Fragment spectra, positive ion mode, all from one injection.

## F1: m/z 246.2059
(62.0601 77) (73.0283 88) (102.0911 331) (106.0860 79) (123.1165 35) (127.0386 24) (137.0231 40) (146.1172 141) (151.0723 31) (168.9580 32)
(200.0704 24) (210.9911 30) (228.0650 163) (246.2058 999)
The ion is C13H28NO3+. Estimated probability 0.94. It comes off at 28 s.
Peak assignments: 246.2058 = precursor; 146.1172 = C7H16NO2+ (loss of C6H12O); 123.1165 = C9H15+ (loss of C4H13NO3); 106.0860 = C4H12NO2+ (loss of C9H16O); 102.0911 = C5H12NO+ (loss of C8H16O2); 73.0283 = C3H5O2+ (loss of C10H23NO); 62.0601 = C2H8NO+ (loss of C11H20O2)

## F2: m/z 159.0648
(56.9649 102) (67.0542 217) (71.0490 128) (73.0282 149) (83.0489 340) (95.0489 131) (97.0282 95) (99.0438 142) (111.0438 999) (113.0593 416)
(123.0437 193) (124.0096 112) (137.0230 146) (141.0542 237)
Likely formula C7H10O4 ([M+H]+, ion C7H11O4+). Estimated probability 0.92. It comes off at 30 s.
Peak assignments: 141.0542 = C7H9O3+ (loss of H2O); 123.0437 = C7H7O2+ (loss of 2 H2O); 113.0593 = C6H9O2+ (loss of CH2O2); 111.0438 = C6H7O2+ (loss of CH4O2); 99.0438 = C5H7O2+ (loss of C2H4O2); 97.0282 = C5H5O2+ (loss of C2H6O2); 95.0489 = C6H7O+ (loss of CH2O2 + H2O); 83.0489 = C5H7O+ (loss of C2H4O3); 73.0282 = C3H5O2+ (loss of C4H6O2); 71.0490 = C4H7O+ (loss of C3H4O3); 67.0542 = C5H7+ (loss of C2H4O4)

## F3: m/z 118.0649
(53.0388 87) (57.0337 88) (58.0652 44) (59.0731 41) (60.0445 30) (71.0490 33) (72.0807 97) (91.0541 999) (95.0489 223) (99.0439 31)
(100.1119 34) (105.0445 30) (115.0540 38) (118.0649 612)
The ion is C8H8N+. Estimated probability 1.00. It comes off at 33 s.
Peak assignments: 118.0649 = precursor; 91.0541 = C7H7+ (loss of HCN); 53.0388 = C4H5+ (loss of C4H3N)

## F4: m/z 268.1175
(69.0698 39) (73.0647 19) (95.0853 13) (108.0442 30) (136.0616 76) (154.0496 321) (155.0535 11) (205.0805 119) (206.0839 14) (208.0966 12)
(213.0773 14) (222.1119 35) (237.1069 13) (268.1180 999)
The ion is C13H18NO5+. Another ion of the same compound would help confirm this. Estimated probability 0.93. It comes off at 33 s.
Peak assignments: 268.1180 = precursor; 222.1119 = C12H16NO3+ (loss of CH2O2); 154.0496 = C7H8NO3+ (loss of C6H10O2); 73.0647 = C4H9O+ (loss of C9H9NO4); 69.0698 = C5H9+ (loss of C8H9NO5)

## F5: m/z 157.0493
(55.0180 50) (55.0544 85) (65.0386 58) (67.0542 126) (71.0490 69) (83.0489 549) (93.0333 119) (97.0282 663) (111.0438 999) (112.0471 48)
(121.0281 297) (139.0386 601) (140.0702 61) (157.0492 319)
Likely formula C7H8O4 ([M+H]+, ion C7H9O4+). Estimated probability 0.90. It comes off at 35 s.
Peak assignments: 157.0492 = precursor; 139.0386 = C7H7O3+ (loss of H2O); 121.0281 = C7H5O2+ (loss of 2 H2O); 111.0438 = C6H7O2+ (loss of CH2O2); 97.0282 = C5H5O2+ (loss of C2H4O2); 93.0333 = C6H5O+ (loss of CH2O2 + H2O); 83.0489 = C5H7O+ (loss of C2H2O3); 71.0490 = C4H7O+ (loss of C3H2O3); 67.0542 = C5H7+ (loss of C2H2O4); 65.0386 = C5H5+ (loss of C2H4O4); 55.0544 = C4H7+ (loss of C3H2O4); 55.0180 = C3H3O+ (loss of C4H6O3)

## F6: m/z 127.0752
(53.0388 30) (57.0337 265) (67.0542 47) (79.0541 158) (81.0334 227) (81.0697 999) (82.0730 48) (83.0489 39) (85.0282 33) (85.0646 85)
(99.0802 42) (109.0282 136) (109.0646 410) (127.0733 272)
The ion is C7H11O2+. Estimated probability 1.00. It comes off at 35 s.
Peak assignments: 109.0646 = C7H9O+ (loss of H2O); 99.0802 = C6H11O+ (loss of CO); 85.0646 = C5H9O+ (loss of C2H2O); 81.0697 = C6H9+ (loss of CH2O2); 81.0334 = C5H5O+ (loss of C2H6O); 79.0541 = C6H7+ (loss of CH4O2); 67.0542 = C5H7+ (loss of C2H4O2); 57.0337 = C3H5O+ (loss of C4H6O)

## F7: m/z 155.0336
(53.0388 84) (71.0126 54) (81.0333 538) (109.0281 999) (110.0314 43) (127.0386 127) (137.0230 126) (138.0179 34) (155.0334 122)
The ion is C7H7O4+. Estimated probability 1.00. It comes off at 37 s.
Peak assignments: 155.0334 = precursor; 137.0230 = C7H5O3+ (loss of H2O); 127.0386 = C6H7O3+ (loss of CO); 109.0281 = C6H5O2+ (loss of CH2O2); 81.0333 = C5H5O+ (loss of C2H2O3); 71.0126 = C3H3O2+ (loss of C4H4O2); 53.0388 = C4H5+ (loss of C3H2O4)

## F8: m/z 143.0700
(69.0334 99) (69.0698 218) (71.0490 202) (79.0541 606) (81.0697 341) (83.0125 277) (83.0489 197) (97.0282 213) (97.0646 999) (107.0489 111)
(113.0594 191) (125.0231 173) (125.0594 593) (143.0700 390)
Likely formula C7H10O3 ([M+H]+, ion C7H11O3+). Estimated probability 0.84. It comes off at 38 s.
Peak assignments: 143.0700 = precursor; 125.0594 = C7H9O2+ (loss of H2O); 113.0594 = C6H9O2+ (loss of CH2O); 107.0489 = C7H7O+ (loss of 2 H2O); 97.0646 = C6H9O+ (loss of CH2O2); 97.0282 = C5H5O2+ (loss of C2H6O); 83.0489 = C5H7O+ (loss of C2H4O2); 83.0125 = C4H3O2+ (loss of C3H8O); 81.0697 = C6H9+ (loss of CH2O3); 79.0541 = C6H7+ (loss of CH2O2 + H2O); 71.0490 = C4H7O+ (loss of C3H4O2); 69.0698 = C5H9+ (loss of C2H2O3); 69.0334 = C4H5O+ (loss of C3H6O2)

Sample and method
Sample origin: Alternaria
Mass spectrometer: Q Exactive
Extract: ethyl acetate
Material: fungal culture extract
Method: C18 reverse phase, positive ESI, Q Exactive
Time: 3 weeks
Dataset: Chemical and Genetic Fungal Diversity
Tags: LCMS, ALTERNARIA
